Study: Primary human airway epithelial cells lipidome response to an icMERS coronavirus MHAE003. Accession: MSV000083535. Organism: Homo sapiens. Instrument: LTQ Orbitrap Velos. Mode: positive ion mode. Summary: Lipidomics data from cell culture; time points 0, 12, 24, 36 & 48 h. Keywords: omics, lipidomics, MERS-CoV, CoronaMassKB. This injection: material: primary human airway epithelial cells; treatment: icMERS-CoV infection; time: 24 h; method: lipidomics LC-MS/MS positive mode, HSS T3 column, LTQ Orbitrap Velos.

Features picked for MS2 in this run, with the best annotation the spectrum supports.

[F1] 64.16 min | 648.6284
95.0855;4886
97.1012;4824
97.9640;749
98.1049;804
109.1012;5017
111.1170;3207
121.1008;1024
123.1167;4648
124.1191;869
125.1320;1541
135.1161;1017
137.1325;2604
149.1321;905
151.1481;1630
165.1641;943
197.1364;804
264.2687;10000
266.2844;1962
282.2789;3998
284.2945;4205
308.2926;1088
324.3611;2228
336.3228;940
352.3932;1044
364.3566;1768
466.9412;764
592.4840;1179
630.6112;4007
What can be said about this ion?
Fragments are those of a ceramide. Mass fits Cer 18:1;O2/24:1, C42H81NO3, as [M+H]+.
Peak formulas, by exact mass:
364.3566: C24H46NO+
352.3932: C24H50N+
324.3611: C22H46N+
308.2926: C20H38NO+
284.2945: C18H38NO+
282.2789: C18H36NO+
266.2844: C18H36N+
264.2687: C18H34N+
165.1641: C12H21+
151.1481: C11H19+
149.1321: C11H17+
137.1325: C10H17+
135.1161: C10H15+
125.1320: C9H17+
123.1167: C9H15+
121.1008: C9H13+
111.1170: C8H15+
109.1012: C8H13+
97.1012: C7H13+
95.0855: C7H11+

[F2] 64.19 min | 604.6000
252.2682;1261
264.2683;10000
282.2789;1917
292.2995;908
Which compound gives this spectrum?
Cer 18:1;O2/22:0, C40H79NO3, [M+H-H2O]+; ceramide by its class-specific fragments.
Peak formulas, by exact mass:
292.2995: C20H38N+
282.2789: C18H36NO+
264.2683: C18H34N+
252.2682: C17H34N+

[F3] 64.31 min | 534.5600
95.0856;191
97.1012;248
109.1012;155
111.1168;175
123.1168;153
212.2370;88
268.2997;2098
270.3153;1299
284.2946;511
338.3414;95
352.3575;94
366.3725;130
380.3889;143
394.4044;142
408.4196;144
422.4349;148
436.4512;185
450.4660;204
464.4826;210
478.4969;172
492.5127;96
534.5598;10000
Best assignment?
Likely formula C36H71NO ([M+H]+, ion C36H72NO+). Class: Fatty Acyls.
Ranked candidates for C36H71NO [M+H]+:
N-[(Z)-octadec-9-enyl]octadecanamide, CCCCCCCCC=CCCCCCCCCNC(=O)CCCCCCCCCCCCCCCCC, p=0.44
something else, p=0.56
Peak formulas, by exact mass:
534.5598: precursor
492.5127: C33H66NO+
478.4969: C32H64NO+
464.4826: C31H62NO+
450.4660: C30H60NO+
436.4512: C29H58NO+
422.4349: C28H56NO+
408.4196: C27H54NO+
394.4044: C26H52NO+
380.3889: C25H50NO+
366.3725: C24H48NO+
352.3575: C23H46NO+
338.3414: C22H44NO+
284.2946: C18H38NO+
270.3153: C18H40N+
268.2997: C18H38N+
212.2370: C14H30N+
123.1168: C9H15+
111.1168: C8H15+
109.1012: C8H13+
97.1012: C7H13+
95.0856: C7H11+

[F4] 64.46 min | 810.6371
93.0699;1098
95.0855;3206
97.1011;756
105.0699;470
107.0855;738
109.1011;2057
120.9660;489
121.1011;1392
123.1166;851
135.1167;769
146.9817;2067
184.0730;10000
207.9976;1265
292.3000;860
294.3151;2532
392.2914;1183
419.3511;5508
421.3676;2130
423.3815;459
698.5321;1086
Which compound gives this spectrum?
Likely formula C47H88NO7P ([M+H]+, ion C47H89NO7P+). Class: Glycerophospholipids.
Peak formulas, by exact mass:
423.3815: C27H51O3+
421.3676: C27H49O3+
419.3511: C27H47O3+
392.2914: C20H43NO4P+
294.3151: C20H40N+
292.3000: C20H38N+
184.0730: C5H15NO4P+
135.1167: C10H15+
123.1166: C9H15+
121.1011: C9H13+
109.1011: C8H13+
107.0855: C8H11+
105.0699: C8H9+
97.1011: C7H13+
95.0855: C7H11+
93.0699: C7H9+

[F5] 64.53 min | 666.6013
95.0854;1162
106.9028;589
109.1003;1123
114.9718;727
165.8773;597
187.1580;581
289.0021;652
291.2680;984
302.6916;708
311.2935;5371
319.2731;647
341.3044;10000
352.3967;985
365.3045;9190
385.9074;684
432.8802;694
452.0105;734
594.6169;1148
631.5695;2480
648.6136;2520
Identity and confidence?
DG 18:0_20:2, C41H76O5, [M+NH4]+; diacylglycerol by its class-specific fragments.
Peak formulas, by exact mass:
631.5695: C41H75O4+
594.6169: C39H80NO2+
365.3045: C23H41O3+
341.3044: C21H41O3+
311.2935: C20H39O2+
291.2680: C20H35O+
109.1003: C8H13+
95.0854: C7H11+
